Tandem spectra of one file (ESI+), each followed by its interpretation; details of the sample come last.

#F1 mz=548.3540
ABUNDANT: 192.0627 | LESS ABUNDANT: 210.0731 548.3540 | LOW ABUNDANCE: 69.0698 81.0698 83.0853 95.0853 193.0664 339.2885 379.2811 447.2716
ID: Likely formula C29H51NO7 ([M+Na]+, ion C29H51NNaO7+). Retention 522 s.
Annotated peaks: 548.3540 = C29H51NNaO7+ precursor | 379.2811 = C21H40NaO4+ | 339.2885 = C21H39O3+ | 210.0731 = C8H13NNaO4+ | 192.0627 = C8H11NNaO3+ | 95.0853 = C7H11+ | 83.0853 = C6H11+ | 81.0698 = C6H9+ | 69.0698 = C5H9+

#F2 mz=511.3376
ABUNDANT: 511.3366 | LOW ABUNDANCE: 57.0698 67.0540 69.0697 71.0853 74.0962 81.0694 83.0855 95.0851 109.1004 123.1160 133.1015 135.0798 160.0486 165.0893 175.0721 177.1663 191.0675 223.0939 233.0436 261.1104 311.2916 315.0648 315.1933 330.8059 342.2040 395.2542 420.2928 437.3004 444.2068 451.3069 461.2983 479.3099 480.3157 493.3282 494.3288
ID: Likely formula C30H48O5 ([M+Na]+, ion C30H48NaO5+). Retention 523 s.
Annotated peaks: 511.3366 = C30H48NaO5+ precursor | 493.3282 = C30H46NaO4+ | 437.3004 = C27H42NaO3+ | 395.2542 = C24H36NaO3+ | 315.1933 = C18H28NaO3+ | 223.0939 = C10H16NaO4+ | 191.0675 = C9H12NaO3+ | 175.0721 = C9H12NaO2+ | 160.0486 = C8H9NaO2+• | 135.0798 = C9H11O+ | 133.1015 = C10H13+ | 123.1160 = C9H15+ | 109.1004 = C8H13+ | 95.0851 = C7H11+ | 83.0855 = C6H11+ | 81.0694 = C6H9+ | 71.0853 = C5H11+ | 69.0697 = C5H9+ | 67.0540 = C5H7+ | 57.0698 = C4H9+

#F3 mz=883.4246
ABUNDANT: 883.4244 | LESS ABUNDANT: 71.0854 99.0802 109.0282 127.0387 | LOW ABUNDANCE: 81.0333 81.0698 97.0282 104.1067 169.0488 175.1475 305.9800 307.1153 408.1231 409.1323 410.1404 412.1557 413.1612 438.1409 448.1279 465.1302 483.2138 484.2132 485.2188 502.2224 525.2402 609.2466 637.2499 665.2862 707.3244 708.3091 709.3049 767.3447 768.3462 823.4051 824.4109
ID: Likely formula C42H68O18 ([M+Na]+, ion C42H68NaO18+). Retention 524 s.
Annotated peaks: 883.4244 = C42H68NaO18+ precursor | 823.4051 = C40H64NaO16+ | 767.3447 = C36H56NaO16+ | 709.3049 = C33H50NaO15+ | 707.3244 = C34H52NaO14+ | 410.1404 = C16H26O12+• | 409.1323 = C16H25O12+ | 307.1153 = C14H20NaO6+ | 175.1475 = C13H19+ | 169.0488 = C8H9O4+ | 127.0387 = C6H7O3+ | 109.0282 = C6H5O2+ | 99.0802 = C6H11O+ | 97.0282 = C5H5O2+ | 81.0698 = C6H9+ | 81.0333 = C5H5O+ | 71.0854 = C5H11+

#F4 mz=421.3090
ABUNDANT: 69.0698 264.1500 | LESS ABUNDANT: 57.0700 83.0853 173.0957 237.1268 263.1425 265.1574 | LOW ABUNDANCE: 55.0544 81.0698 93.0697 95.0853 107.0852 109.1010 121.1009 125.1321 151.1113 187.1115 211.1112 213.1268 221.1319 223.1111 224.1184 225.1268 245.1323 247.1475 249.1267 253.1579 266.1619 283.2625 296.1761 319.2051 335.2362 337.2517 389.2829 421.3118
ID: Best ion formula, uncertain: C29H41O2+. Retention 546 s.
Annotated peaks: 421.3118 = C29H41O2+ precursor | 389.2829 = C28H37O+ | 337.2517 = C24H33O+ | 335.2362 = C24H31O+ | 283.2625 = C18H35O2+ | 265.1574 = C19H21O+ | 264.1500 = C19H20O+• | 263.1425 = C19H19O+ | 253.1579 = C18H21O+ | 249.1267 = C18H17O+ | 237.1268 = C17H17O+ | 225.1268 = C16H17O+ | 223.1111 = C16H15O+ | 213.1268 = C15H17O+ | 211.1112 = C15H15O+ | 187.1115 = C13H15O+ | 173.0957 = C12H13O+ | 151.1113 = C10H15O+ | 125.1321 = C9H17+ | 121.1009 = C9H13+ | 109.1010 = C8H13+ | 107.0852 = C8H11+ | 95.0853 = C7H11+ | 83.0853 = C6H11+ | 81.0698 = C6H9+ | 69.0698 = C5H9+ | 57.0700 = C4H9+ | 55.0544 = C4H7+

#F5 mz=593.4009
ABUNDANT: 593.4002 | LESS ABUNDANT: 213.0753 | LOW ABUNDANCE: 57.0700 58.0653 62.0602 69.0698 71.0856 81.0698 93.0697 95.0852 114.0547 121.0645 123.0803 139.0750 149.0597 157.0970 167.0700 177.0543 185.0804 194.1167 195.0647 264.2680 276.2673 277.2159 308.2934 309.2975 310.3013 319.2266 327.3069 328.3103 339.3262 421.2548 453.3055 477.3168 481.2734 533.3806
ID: Likely formula C32H58O8 ([M+Na]+, ion C32H58NaO8+). Retention 576 s.
Annotated peaks: 593.4002 = C32H58NaO8+ precursor | 533.3806 = C30H54NaO6+ | 477.3168 = C26H46NaO6+ | 421.2548 = C22H38NaO6+ | 319.2266 = C20H31O3+ | 277.2159 = C18H29O2+ | 213.0753 = C10H13O5+ | 195.0647 = C10H11O4+ | 185.0804 = C9H13O4+ | 177.0543 = C10H9O3+ | 167.0700 = C9H11O3+ | 149.0597 = C9H9O2+ | 139.0750 = C8H11O2+ | 123.0803 = C8H11O+ | 121.0645 = C8H9O+ | 95.0852 = C7H11+ | 93.0697 = C7H9+ | 81.0698 = C6H9+ | 71.0856 = C5H11+ | 69.0698 = C5H9+ | 57.0700 = C4H9+
Candidates for C32H58O8 [M+Na]+, with the chance of each: 0.27 tris(2-ethylhexyl) 2-acetyloxypropane-1,2,3-tricarboxylate, CCCCC(CC)COC(=O)CC(CC(=O)OCC(CC)CCCC)(OC(C)=O)C(=O)OCC(CC)CCCC | 0.10 CC(=O)OC(CC(=O)OCCCCCC(C)C)(CC(=O)OCCCCCC(C)C)C(=O)OCCCCCC(C)C | 0.63 other

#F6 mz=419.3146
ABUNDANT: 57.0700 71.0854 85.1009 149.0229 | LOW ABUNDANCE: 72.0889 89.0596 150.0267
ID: Composition C26H43O4+; not identified further. Class: Benzene and substituted derivatives. Retention 580 s.
Annotated peaks: 149.0229 = C8H5O3+ | 85.1009 = C6H13+ | 71.0854 = C5H11+ | 57.0700 = C4H9+

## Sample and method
Source: Alternaria
Mass spectrometer: Q Exactive
Method: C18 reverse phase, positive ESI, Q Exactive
Extract: ethyl acetate
Time: 3 weeks
Material: fungal culture extract
Title: Chemical and Genetic Fungal Diversity
Repository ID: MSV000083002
